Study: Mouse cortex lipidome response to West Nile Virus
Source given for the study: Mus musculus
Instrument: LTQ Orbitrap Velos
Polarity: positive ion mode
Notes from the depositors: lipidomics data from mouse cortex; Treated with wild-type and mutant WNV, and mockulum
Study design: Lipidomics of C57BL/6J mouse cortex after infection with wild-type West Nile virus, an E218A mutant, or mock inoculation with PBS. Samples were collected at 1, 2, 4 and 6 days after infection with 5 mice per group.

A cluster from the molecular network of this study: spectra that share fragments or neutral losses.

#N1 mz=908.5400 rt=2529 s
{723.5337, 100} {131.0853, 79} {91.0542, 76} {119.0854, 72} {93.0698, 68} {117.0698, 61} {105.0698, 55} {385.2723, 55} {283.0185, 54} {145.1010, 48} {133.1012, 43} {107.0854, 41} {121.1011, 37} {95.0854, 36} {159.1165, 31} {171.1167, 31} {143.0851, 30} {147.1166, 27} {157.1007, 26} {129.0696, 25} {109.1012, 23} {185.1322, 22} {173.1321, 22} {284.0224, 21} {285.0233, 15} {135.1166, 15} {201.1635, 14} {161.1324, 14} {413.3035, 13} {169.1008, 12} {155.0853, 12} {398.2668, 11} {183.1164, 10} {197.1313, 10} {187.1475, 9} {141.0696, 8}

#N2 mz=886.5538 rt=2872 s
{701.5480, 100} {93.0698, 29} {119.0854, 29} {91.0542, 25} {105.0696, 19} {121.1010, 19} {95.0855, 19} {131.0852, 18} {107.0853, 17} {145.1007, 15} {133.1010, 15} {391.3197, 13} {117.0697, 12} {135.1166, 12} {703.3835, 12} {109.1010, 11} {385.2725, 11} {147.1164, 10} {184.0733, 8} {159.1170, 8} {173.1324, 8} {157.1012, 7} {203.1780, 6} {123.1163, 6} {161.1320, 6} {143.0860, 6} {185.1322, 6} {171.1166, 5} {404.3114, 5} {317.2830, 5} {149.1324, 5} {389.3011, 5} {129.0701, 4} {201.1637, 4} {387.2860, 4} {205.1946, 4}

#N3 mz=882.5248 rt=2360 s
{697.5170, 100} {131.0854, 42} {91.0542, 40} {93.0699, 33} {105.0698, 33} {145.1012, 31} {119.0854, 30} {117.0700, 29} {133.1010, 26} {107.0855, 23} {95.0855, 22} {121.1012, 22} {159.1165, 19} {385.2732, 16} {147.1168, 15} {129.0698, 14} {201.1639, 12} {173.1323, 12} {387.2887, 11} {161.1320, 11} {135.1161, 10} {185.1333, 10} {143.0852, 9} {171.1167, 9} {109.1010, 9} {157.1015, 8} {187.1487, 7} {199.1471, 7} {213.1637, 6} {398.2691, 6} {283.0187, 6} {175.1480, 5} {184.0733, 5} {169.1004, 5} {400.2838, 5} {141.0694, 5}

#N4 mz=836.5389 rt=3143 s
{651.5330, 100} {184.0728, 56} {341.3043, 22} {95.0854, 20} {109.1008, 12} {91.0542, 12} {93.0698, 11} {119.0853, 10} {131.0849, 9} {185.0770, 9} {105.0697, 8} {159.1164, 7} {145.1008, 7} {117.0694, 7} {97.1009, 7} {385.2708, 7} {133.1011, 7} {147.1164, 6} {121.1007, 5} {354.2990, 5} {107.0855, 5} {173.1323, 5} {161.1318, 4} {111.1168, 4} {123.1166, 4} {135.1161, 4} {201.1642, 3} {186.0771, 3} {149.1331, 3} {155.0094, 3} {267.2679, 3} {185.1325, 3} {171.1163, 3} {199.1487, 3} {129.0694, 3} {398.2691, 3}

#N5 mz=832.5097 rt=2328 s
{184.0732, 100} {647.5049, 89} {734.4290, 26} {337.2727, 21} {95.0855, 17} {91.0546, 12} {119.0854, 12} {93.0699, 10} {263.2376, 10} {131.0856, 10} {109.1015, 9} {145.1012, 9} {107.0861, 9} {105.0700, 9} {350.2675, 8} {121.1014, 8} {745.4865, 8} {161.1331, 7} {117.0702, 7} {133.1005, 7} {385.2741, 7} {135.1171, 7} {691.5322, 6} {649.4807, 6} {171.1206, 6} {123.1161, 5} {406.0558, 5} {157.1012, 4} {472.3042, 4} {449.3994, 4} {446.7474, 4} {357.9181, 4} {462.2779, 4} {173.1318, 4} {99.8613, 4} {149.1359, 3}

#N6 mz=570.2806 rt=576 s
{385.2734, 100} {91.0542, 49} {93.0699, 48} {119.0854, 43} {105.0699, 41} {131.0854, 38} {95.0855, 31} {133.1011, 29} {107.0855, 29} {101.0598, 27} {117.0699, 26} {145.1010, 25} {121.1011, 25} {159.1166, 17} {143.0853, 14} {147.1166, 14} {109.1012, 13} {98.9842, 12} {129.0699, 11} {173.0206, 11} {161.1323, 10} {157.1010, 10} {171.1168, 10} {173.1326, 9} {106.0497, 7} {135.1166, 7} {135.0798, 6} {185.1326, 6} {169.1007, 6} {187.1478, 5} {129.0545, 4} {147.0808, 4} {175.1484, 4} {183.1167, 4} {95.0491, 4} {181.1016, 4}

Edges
N3 to N2: +4.0290, +H4
N4 to N2: +50.0150, +C4H2
N6 to N3: +312.2443, +C22H32O
N3 to N1: +26.0151, +C2H2
N5 to N4: +4.0292, +H4

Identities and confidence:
N2: Lipid: PS 44:9 (C50H80NO10P, [M+H]+).
N3: phosphatidylserine; PS 44:11; C50H76NO10P; [M+H]+.
N4: Fragments are those of a phosphatidylserine. Mass fits PS 40:6, C46H78NO10P, as [M+H]+.
N6: [M+H]+ of LPS 22:6, C28H44NO9P; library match, given at the level the spectrum supports.
N1: phosphatidylserine; PS 46:12; C52H78NO10P; [M+H]+.
N5: Lipid: PS 40:8 (C46H74NO10P, [M+H]+).
